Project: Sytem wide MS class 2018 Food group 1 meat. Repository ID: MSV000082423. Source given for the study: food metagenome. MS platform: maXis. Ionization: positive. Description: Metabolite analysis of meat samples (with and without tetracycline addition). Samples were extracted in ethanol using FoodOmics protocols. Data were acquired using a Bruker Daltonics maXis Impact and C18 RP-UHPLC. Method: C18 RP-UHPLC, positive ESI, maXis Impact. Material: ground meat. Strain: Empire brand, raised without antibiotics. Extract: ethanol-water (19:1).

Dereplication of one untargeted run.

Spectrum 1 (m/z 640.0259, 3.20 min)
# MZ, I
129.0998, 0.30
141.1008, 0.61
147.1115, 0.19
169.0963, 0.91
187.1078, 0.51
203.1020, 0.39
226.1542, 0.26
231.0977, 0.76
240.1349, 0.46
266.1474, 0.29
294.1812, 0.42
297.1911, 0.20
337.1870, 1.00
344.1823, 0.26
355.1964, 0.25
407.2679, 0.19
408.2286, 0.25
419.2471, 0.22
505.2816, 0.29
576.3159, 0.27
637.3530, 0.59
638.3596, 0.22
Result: No confident match or formula.

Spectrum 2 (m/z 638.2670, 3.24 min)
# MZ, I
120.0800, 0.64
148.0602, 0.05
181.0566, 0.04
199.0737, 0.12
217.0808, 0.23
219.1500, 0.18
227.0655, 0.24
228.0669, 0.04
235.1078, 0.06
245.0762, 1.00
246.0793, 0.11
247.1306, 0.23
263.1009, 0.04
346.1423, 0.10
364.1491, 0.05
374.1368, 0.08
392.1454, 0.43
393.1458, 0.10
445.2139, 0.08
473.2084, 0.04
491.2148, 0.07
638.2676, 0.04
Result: Unknown.

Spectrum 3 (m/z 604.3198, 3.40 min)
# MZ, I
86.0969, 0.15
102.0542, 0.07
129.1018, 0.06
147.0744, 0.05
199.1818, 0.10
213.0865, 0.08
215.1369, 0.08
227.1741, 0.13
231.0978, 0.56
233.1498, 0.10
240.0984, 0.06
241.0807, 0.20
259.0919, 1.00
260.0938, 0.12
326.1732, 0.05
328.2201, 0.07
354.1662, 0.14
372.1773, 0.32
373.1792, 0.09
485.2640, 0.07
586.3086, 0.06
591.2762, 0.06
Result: Ion C26H46N5O11+, likely [M+H]+ of C26H45N5O11; structure open.
Peak assignments: 86.0969: C5H12N+; 102.0542: C4H8NO2+; 129.1018: C6H13N2O+; 213.0865: C9H13N2O4+; 215.1369: C10H19N2O3+; 227.1741: C12H23N2O2+; 231.0978: C9H15N2O5+; 233.1498: C10H21N2O4+; 241.0807: C10H13N2O5+; 259.0919: C10H15N2O6+; 326.1732: C20H24NO3+; 354.1662: C16H24N3O6+; 372.1773: C16H26N3O7+; 485.2640: C20H41N2O11+ (loss of C6H5N3); 586.3086: C26H44N5O10+ (loss of H2O)

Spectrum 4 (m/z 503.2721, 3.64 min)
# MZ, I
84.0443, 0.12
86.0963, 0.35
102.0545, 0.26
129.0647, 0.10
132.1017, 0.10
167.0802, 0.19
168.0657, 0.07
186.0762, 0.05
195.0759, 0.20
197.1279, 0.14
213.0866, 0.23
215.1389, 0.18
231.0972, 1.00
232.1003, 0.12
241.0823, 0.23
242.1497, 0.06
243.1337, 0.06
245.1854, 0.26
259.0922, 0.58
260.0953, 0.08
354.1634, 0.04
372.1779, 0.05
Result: Ion C22H39N4O9+, likely [M+H]+ of C22H38N4O9; structure open.
Peak assignments: 84.0443: C4H6NO+; 86.0963: C5H12N+; 102.0545: C4H8NO2+; 129.0647: C5H9N2O2+; 132.1017: C6H14NO2+; 167.0802: C8H11N2O2+; 168.0657: C8H10NO3+; 186.0762: C8H12NO4+; 195.0759: C9H11N2O3+; 197.1279: C10H17N2O2+; 213.0866: C9H13N2O4+; 215.1389: C10H19N2O3+; 231.0972: C9H15N2O5+; 242.1497: C11H20N3O3+; 243.1337: C11H19N2O4+; 245.1854: C12H25N2O3+; 259.0922: C10H15N2O6+

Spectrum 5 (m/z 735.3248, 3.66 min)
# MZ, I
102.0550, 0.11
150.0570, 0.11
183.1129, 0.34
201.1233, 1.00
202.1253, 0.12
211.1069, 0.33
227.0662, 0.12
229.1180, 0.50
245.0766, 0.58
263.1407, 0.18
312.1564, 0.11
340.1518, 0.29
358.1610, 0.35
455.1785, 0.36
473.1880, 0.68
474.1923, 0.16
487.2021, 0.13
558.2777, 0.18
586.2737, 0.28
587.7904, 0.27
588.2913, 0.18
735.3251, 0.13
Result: Ion C30H51N6O13S+, likely [M+H]+ of C30H50N6O13S; structure open.
Peak assignments: 102.0550: C4H8NO2+; 150.0570: C5H12NO2S+; 183.1129: C9H15N2O2+; 201.1233: C9H17N2O3+; 211.1069: C10H15N2O3+; 735.3251: precursor

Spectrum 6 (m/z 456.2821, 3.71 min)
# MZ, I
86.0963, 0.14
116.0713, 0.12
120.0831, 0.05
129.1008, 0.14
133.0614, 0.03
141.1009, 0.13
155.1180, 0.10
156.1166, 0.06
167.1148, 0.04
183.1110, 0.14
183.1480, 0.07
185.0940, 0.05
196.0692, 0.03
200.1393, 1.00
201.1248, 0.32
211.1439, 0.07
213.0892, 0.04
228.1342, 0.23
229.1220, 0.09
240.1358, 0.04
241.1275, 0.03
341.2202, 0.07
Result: Ion C21H38N5O6+, likely [M+H]+ of C21H37N5O6; structure open.
Peak assignments: 86.0963: C5H12N+; 116.0713: C5H10NO2+; 129.1008: C6H13N2O+; 141.1009: C7H13N2O+; 155.1180: C8H15N2O+; 167.1148: C4H15N4O3+; 183.1110: C9H15N2O2+; 183.1480: C10H19N2O+; 185.0940: C13H13O+; 200.1393: C9H18N3O2+; 211.1439: C11H19N2O2+; 228.1342: C10H18N3O3+; 229.1220: C15H17O2+
Structure candidates for C21H37N5O6 [M+H]+, most likely first: CC(C)CC(NC(=O)C(N)CC(N)=O)C(=O)NC(CC(C)C)C(=O)N1CCCC1C(=O)O (in silico) 5%; CCC(C)C(NC(=O)C(N)CC(N)=O)C(=O)NC(CC(C)C)C(=O)N1CCCC1C(=O)O (in silico) 4%; CCC(C)C(NC(=O)C(CC(C)C)NC(=O)C(N)CC(N)=O)C(=O)N1CCCC1C(=O)O (in silico) 3%; none of these 88%

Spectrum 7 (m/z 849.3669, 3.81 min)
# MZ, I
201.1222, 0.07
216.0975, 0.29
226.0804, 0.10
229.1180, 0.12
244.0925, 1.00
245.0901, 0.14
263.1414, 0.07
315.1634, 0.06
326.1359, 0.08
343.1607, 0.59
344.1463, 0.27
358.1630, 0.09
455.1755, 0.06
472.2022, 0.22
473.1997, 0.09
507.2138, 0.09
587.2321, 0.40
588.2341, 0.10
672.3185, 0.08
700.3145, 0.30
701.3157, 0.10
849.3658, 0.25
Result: No annotation.

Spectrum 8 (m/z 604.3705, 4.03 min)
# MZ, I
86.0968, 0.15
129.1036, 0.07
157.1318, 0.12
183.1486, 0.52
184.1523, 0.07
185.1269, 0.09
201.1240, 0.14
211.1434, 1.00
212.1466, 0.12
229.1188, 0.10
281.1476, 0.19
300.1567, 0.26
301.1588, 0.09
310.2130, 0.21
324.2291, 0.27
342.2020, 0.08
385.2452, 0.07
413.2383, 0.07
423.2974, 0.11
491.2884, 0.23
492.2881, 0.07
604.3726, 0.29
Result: No annotation.
